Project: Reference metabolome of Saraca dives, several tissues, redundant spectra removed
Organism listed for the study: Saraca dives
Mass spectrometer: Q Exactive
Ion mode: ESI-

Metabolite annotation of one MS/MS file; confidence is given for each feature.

dict(Spectrum="F1", Energy=27.5, Charge="1-", Pepmass=465.1764, mz=np.array([59.0138, 61.9883, 71.0138, 87.0088, 89.0245, 125.0245, 149.0244, 150.0323, 151.0037, 152.0116, 153.0192, 165.0557, 166.0636, 178.9987, 181.0875, 195.0662, 209.0815, 243.1600, 285.0400, 303.0507, 329.1393, 465.1762]), i=np.array([754, 537, 164, 994, 149, 374, 348, 750, 238, 163, 109, 999, 199, 112, 130, 713, 122, 195, 252, 193, 235, 413]), ann=["C2H3O2-", "", "C3H3O2-", "C3H3O3-", "C3H5O3-", "C6H5O3-", "C8H5O3-", "C8H6O3-•", "", "C7H4O4-•", "C7H5O4-", "C9H9O3-", "C9H10O3-•", "", "C10H13O3-", "C10H11O4-", "C11H13O4-", "C13H23O4-", "", "C15H11O7-", "C19H21O5-", "C23H29O10- precursor"])
ID: The ion is C23H29O10-. Estimated probability 0.96.

dict(Spectrum="F2", Energy=27.5, Charge="1-", Pepmass=465.1915, mz=np.array([57.0344, 83.0138, 95.0502, 122.0373, 123.0816, 125.0245, 137.0244, 146.0372, 152.9956, 164.0115, 165.0192, 167.0349, 173.0603, 175.0764, 179.0349, 187.0760, 201.0916, 297.1494, 309.1493, 341.1029, 367.1180, 465.1911]), i=np.array([60, 77, 64, 58, 182, 335, 704, 96, 67, 126, 999, 210, 85, 225, 145, 64, 71, 66, 107, 150, 137, 493]), ann=["C3H5O-", "C4H3O2-", "C6H7O-", "", "C8H11O-", "C6H5O3-", "C7H5O3-", "", "", "", "C8H5O4-", "C8H7O4-", "C11H9O2-", "C11H11O2-", "C9H7O4-", "C12H11O2-", "C13H13O2-", "C19H21O3-", "C20H21O3-", "C19H17O6-", "C21H19O6- loss of C6H10O", "C27H29O7- precursor"])
ID: C27H29O7-; most likely C27H30O7 as [M-H]-. No structure assigned. Estimated probability 0.98.

dict(Spectrum="F3", Energy=27.5, Charge="1-", Pepmass=465.1915, mz=np.array([57.0345, 59.0138, 61.9883, 78.9590, 83.0139, 108.0217, 109.0296, 123.0815, 125.0244, 136.0530, 137.0245, 146.0374, 152.9958, 164.0116, 165.0193, 167.0347, 175.0765, 179.0355, 309.1490, 341.1019, 367.1178, 465.1888]), i=np.array([83, 92, 90, 206, 74, 87, 110, 237, 342, 201, 859, 113, 212, 133, 999, 264, 219, 88, 174, 165, 151, 474]), ann=["C3H5O-", "C2H3O2-", "", "", "C4H3O2-", "", "C6H5O2-", "C8H11O-", "C6H5O3-", "C8H8O2-•", "C7H5O3-", "C9H6O2-•", "", "", "C8H5O4-", "C8H7O4-", "C11H11O2-", "C9H7O4-", "", "", "", "C27H29O7- precursor"])
ID: C27H29O7-; most likely C27H30O7 as [M-H]-. No structure assigned. Estimated probability 0.97.

dict(Spectrum="F4", Energy=27.5, Charge="1-", Pepmass=465.2340, mz=np.array([57.0344, 59.0138, 61.9883, 71.0138, 72.9931, 85.0295, 87.0088, 89.0244, 95.0141, 101.0244, 113.0245, 119.0349, 125.0244, 143.0349, 161.0454, 179.0560, 181.1232, 243.1596, 285.0404, 303.0510, 405.2128, 406.2154]), i=np.array([37, 999, 50, 348, 24, 100, 39, 441, 26, 231, 182, 232, 69, 48, 57, 94, 33, 45, 37, 38, 659, 58]), ann=["", "C2H3O2-", "", "C3H3O2-", "", "C4H5O2-", "", "C3H5O3-", "", "C4H5O3-", "C5H5O3-", "C4H7O4-", "C6H5O3-", "C6H7O4-", "C6H9O5-", "C6H11O6-", "", "", "", "", "C19H33O9- loss of C2H4O2", ""])
ID: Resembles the [M+HCOO]- spectrum of a known compound (CC(O)C=CC1(O)C(C)C(OC2OC(CO)C(O)C(O)C2O)C(O)CC1(C)C, m/z 451.2185); the precursor differs by +CH2. Formula C20H36O9, [M+HCOO]-. Reads as one more CH2 (methylated form or homolog). The scaffold is a hypothesis.

dict(Spectrum="F5", Energy=27.5, Charge="1-", Pepmass=467.1194, mz=np.array([57.0346, 59.0137, 61.9883, 83.0138, 85.0296, 96.9601, 109.0295, 121.0296, 125.0245, 137.0244, 149.0243, 161.0244, 164.0112, 165.0193, 167.0352, 169.0141, 195.0299, 269.0459, 287.0562, 305.0664, 449.1084, 467.1263]), i=np.array([73, 72, 162, 70, 52, 127, 230, 136, 999, 179, 61, 638, 60, 126, 68, 80, 162, 77, 313, 490, 80, 341]), ann=["C3H5O-", "C2H3O2-", "", "C4H3O2-", "C4H5O2-", "", "C6H5O2-", "C7H5O2-", "C6H5O3-", "C7H5O3-", "C8H5O3-", "C9H5O3-", "", "C8H5O4-", "C8H7O4-", "C7H5O5-", "C9H7O5-", "C15H9O5-", "C15H11O6-", "C15H13O7-", "C21H21O11- loss of H2O", ""])
ID: The ion is C21H23O12-. Class: Flavonoids. Estimated probability 1.00.

dict(Spectrum="F6", Energy=27.5, Charge="1-", Pepmass=468.1873, mz=np.array([59.0138, 61.9883, 71.0138, 73.0295, 83.0139, 85.0295, 87.0088, 87.0451, 89.0244, 101.0244, 103.0401, 113.0244, 115.0402, 119.0349, 131.0350, 142.0663, 143.0349, 145.0506, 163.0612, 205.0717, 322.1293, 468.1870]), i=np.array([999, 208, 528, 444, 56, 224, 210, 76, 430, 611, 233, 122, 121, 193, 167, 68, 246, 89, 503, 333, 322, 921]), ann=["C2H3O2-", "", "C3H3O2-", "C3H5O2-", "C4H3O2-", "C4H5O2-", "C3H3O3-", "C4H7O2-", "C3H5O3-", "C4H5O3-", "C4H7O3-", "C5H5O3-", "C5H7O3-", "C4H7O4-", "C5H7O4-", "C10H8N-", "C6H7O4-", "C6H9O4-", "C6H11O5-", "C8H13O6-", "C16H20NO6-", "C22H30NO10- precursor"])
ID: The ion is C22H30NO10-. Class: Indoles and derivatives. Estimated probability 1.00.

dict(Spectrum="F7", Energy=27.5, Charge="1-", Pepmass=469.2075, mz=np.array([59.0138, 61.9883, 71.0138, 85.0293, 89.0245, 101.0241, 108.0218, 109.0294, 113.0242, 125.0246, 137.0974, 147.0814, 152.0117, 187.1129, 203.1440, 229.1237, 247.1337, 248.1373, 271.1332, 271.1913, 289.1449, 400.1006]), i=np.array([717, 636, 182, 119, 85, 117, 72, 107, 142, 58, 316, 119, 101, 268, 430, 141, 999, 65, 256, 67, 77, 78]), ann=["C2H3O2-", "", "C3H3O2-", "C4H5O2-", "C3H5O3-", "C4H5O3-", "", "C6H5O2-", "C5H5O3-", "C6H5O3-", "C9H13O-", "C10H11O-", "C7H4O4-•", "C13H15O-", "C14H19O-", "C15H17O2-", "C15H19O3-", "", "", "C15H27O4-", "C17H21O4-", ""])
ID: The ion is C23H33O10-. Estimated probability 1.00.

dict(Spectrum="F8", Energy=27.5, Charge="1-", Pepmass=471.3477, mz=np.array([329.7845, 372.9044, 377.2841, 393.3170, 394.3171, 409.3480, 410.3508, 427.3579, 453.3340, 471.3479]), i=np.array([14, 14, 35, 142, 22, 238, 29, 76, 36, 999]), ann=["", "", "", "C28H41O- loss of C2H6O3", "", "C29H45O- loss of CH2O3", "", "C29H47O2- loss of CO2", "", "C30H47O4- precursor"])
ID: C30H47O4-; most likely C30H48O4 as [M-H]-. No structure assigned. Class: Prenol lipids. Estimated probability 0.99.

dict(Spectrum="F9", Energy=27.5, Charge="1-", Pepmass=471.3687, mz=np.array([59.0137, 333.3144, 335.3317, 336.3352, 353.3421, 379.3213, 380.3254, 397.3319, 398.3355, 471.3688]), i=np.array([16, 19, 925, 123, 21, 414, 48, 999, 114, 601]), ann=["", "", "C23H43O-", "", "", "C24H43O3- loss of C3H8O3", "", "C24H45O4- loss of C3H6O2", "", "C27H51O6- precursor"])
ID: The ion is C27H51O6-. Estimated probability 1.00.

dict(Spectrum="F10", Energy=27.5, Charge="1-", Pepmass=471.3689, mz=np.array([57.0343, 59.0136, 91.0402, 335.3317, 336.3353, 353.3434, 379.3216, 380.3253, 397.3320, 398.3354, 471.3690]), i=np.array([10, 20, 12, 974, 118, 17, 447, 58, 999, 127, 525]), ann=["", "", "", "C23H43O-", "", "", "C24H43O3- loss of C3H8O3", "", "C24H45O4- loss of C3H6O2", "", "C27H51O6- precursor"])
ID: The ion is C27H51O6-. Estimated probability 1.00.

dict(Spectrum="F11", Energy=27.5, Charge="1-", Pepmass=473.3056, mz=np.array([121.0659, 133.0666, 149.0972, 150.1002, 163.1139, 205.1599, 297.1861, 298.1916, 311.2018, 311.2357, 312.2072, 323.2015, 324.2069, 457.2523, 473.3055]), i=np.array([102, 16, 999, 44, 31, 80, 79, 11, 260, 15, 23, 212, 24, 44, 981]), ann=["C8H9O-", "", "C10H13O-", "", "", "C14H21O-", "C20H25O2-", "", "C21H27O2-", "", "", "C22H27O2-", "", "", "C32H41O3- precursor"])
ID: The ion is C32H41O3-. Class: Benzene and substituted derivatives. Estimated probability 0.99.

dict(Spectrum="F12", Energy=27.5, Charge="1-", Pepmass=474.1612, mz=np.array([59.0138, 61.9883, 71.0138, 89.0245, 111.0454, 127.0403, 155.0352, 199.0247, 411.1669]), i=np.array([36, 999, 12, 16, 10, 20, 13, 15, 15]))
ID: Precursor ion composition C20H28NO12-; no structure assigned.

dict(Spectrum="F13", Energy=27.5, Charge="1-", Pepmass=474.2624, mz=np.array([57.0683, 59.0137, 78.9591, 96.9699, 140.0118, 152.9958, 154.8837, 171.0061, 196.0382, 214.0484, 277.2172, 278.2212, 337.2154, 392.9118, 457.2566, 474.2620]), i=np.array([17, 40, 781, 39, 55, 114, 14, 90, 122, 25, 999, 78, 27, 15, 20, 579]), ann=["", "C2H3O2-", "O3P-", "", "C2H7NO4P-", "C3H6O5P-", "", "C3H8O6P-", "C5H11NO5P-", "", "C18H29O2-", "", "", "", "", "C23H41NO7P- precursor"])
ID: LPE 18:3, C23H42NO7P, [M-H]-; lysophosphatidylethanolamine by its class-specific fragments. The chain is known only by its carbons and double bonds.

dict(Spectrum="F14", Energy=27.5, Charge="1-", Pepmass=475.1242, mz=np.array([59.0138, 60.9930, 61.9882, 71.0137, 81.0345, 83.0142, 83.0506, 85.0293, 88.9880, 89.0244, 101.0245, 111.0450, 125.0248, 127.0402, 137.0244, 155.0349, 177.0190, 199.0252, 221.1173, 271.0610, 313.1546, 415.2339]), i=np.array([197, 140, 72, 40, 44, 19, 16, 28, 999, 39, 43, 83, 23, 160, 41, 133, 16, 75, 16, 43, 18, 42]), ann=["C2H3O2-", "CHO3-", "", "C3H3O2-", "C5H5O-", "", "", "", "C2HO4-", "", "C4H5O3-", "C6H7O2-", "", "C6H7O3-", "C7H5O3-", "C7H7O4-", "", "C8H7O6-", "", "C15H11O5-", "", ""])
ID: Ion formula probably C23H23O11-. Estimated probability 0.58.

dict(Spectrum="F15", Energy=27.5, Charge="1-", Pepmass=475.1243, mz=np.array([59.0138, 61.9883, 71.0138, 72.9930, 81.0346, 83.0502, 85.0294, 89.0245, 101.0243, 109.0297, 111.0452, 115.0403, 127.0401, 137.0245, 155.0350, 177.0191, 187.0764, 191.0347, 199.0247, 217.0352, 231.1026, 275.0925]), i=np.array([500, 142, 102, 88, 94, 218, 76, 83, 76, 77, 507, 68, 999, 78, 998, 80, 358, 80, 881, 800, 203, 124]), ann=["C2H3O2-", "", "C3H3O2-", "C2HO3-", "C5H5O-", "C5H7O-", "C4H5O2-", "C3H5O3-", "C4H5O3-", "C6H5O2-", "C6H7O2-", "C5H7O3-", "C6H7O3-", "C7H5O3-", "C7H7O4-", "C9H5O4-", "C12H11O2-", "C10H7O4-", "C8H7O6-", "C8H9O7-", "C14H15O3-", "C15H15O5-"])
ID: The ion is C23H23O11-. Estimated probability 0.90.

dict(Spectrum="F16", Energy=27.5, Charge="1-", Pepmass=475.1454, mz=np.array([59.0139, 81.0345, 83.0138, 123.0452, 124.0486, 125.0244, 151.0036, 166.0636, 167.0349, 168.0383, 181.0872, 209.0451, 475.1425]), i=np.array([11, 42, 21, 288, 10, 51, 14, 20, 999, 38, 21, 10, 100]), ann=["", "C5H5O-", "", "C7H7O2-", "", "C6H5O3-", "", "", "C8H7O4-", "", "", "", "C20H27O13- precursor"])
ID: C20H27O13-; most likely C20H28O13 as [M-H]-. No structure assigned. Class: Organooxygen compounds. Estimated probability 0.99.
Structure candidates for C20H28O13 [M-H]-, most likely first: CC(=O)c1c(O)cc(OC2OC(CO)C(O)C(O)C2OC2OC(C)C(O)C(O)C2O)cc1O, p=0.30 | not listed, p=0.70

dict(Spectrum="F17", Energy=27.5, Charge="1-", Pepmass=475.1456, mz=np.array([59.0138, 61.9883, 69.0345, 71.0138, 73.0294, 79.0189, 85.0295, 89.0244, 97.0295, 101.0244, 103.0401, 107.0139, 119.0349, 125.0244, 127.0401, 135.0088, 149.9960, 163.0612, 167.0349, 168.0063, 443.1184, 475.1446]), i=np.array([999, 62, 142, 380, 140, 64, 158, 213, 126, 285, 163, 133, 88, 436, 70, 349, 59, 82, 293, 159, 95, 250]), ann=["C2H3O2-", "", "C4H5O-", "C3H3O2-", "C3H5O2-", "C5H3O-", "C4H5O2-", "C3H5O3-", "C5H5O2-", "C4H5O3-", "C4H7O3-", "", "C4H7O4-", "C6H5O3-", "C6H7O3-", "", "", "C6H11O5-", "C8H7O4-", "C7H4O5-•", "", "C20H27O13- precursor"])
ID: The ion is C20H27O13-. Class: Organooxygen compounds. Estimated probability 1.00.

dict(Spectrum="F18", Energy=27.5, Charge="1-", Pepmass=475.2549, mz=np.array([59.0138, 61.9883, 71.0138, 81.0346, 83.0503, 85.0295, 88.9881, 89.0245, 101.0244, 109.0297, 111.0452, 113.0244, 119.0351, 127.0401, 137.0247, 145.0297, 155.0350, 179.0562, 180.0676, 199.0246, 217.0353, 415.2332]), i=np.array([999, 78, 116, 40, 35, 26, 173, 164, 62, 30, 175, 51, 56, 295, 42, 37, 280, 41, 31, 172, 27, 55]), ann=["C2H3O2-", "", "C3H3O2-", "C5H5O-", "", "", "C2HO4-", "C3H5O3-", "C4H5O3-", "", "C6H7O2-", "C5H5O3-", "C4H7O4-", "C6H7O3-", "C7H5O3-", "", "C7H7O4-", "C6H11O6-", "", "C8H7O6-", "", "C21H35O8- loss of C2H4O2"])
ID: Ion formula probably C23H39O10-. Estimated probability 0.86.

dict(Spectrum="F19", Energy=27.5, Charge="1-", Pepmass=475.2549, mz=np.array([59.0138, 61.9883, 71.0138, 85.0295, 88.9881, 89.0244, 91.0189, 101.0244, 111.0451, 113.0245, 119.0348, 125.0244, 127.0403, 135.0089, 155.0350, 161.0453, 167.0349, 179.0560, 199.0246, 217.0350, 415.2328, 439.2166]), i=np.array([999, 33, 99, 39, 44, 111, 68, 73, 50, 40, 58, 43, 91, 77, 83, 37, 276, 29, 65, 29, 68, 23]), ann=["C2H3O2-", "", "C3H3O2-", "", "C2HO4-", "C3H5O3-", "", "C4H5O3-", "C6H7O2-", "C5H5O3-", "C4H7O4-", "C6H5O3-", "C6H7O3-", "", "C7H7O4-", "", "C8H7O4-", "", "C8H7O6-", "", "", ""])
ID: The ion is C23H39O10-. Estimated probability 0.99.

dict(Spectrum="F20", Energy=27.5, Charge="1-", Pepmass=476.2781, mz=np.array([70.8938, 78.9590, 96.9696, 122.0011, 140.0119, 152.9962, 171.0067, 196.0379, 214.0487, 279.2328, 280.2359, 476.2780]), i=np.array([10, 354, 18, 10, 50, 42, 24, 101, 25, 999, 84, 333]), ann=["", "O3P-", "", "", "C2H7NO4P-", "C3H6O5P-", "", "C5H11NO5P-", "", "C18H31O2-", "", "C23H43NO7P- precursor"])
ID: LPE 18:2, C23H44NO7P, [M-H]-; lysophosphatidylethanolamine by its class-specific fragments.
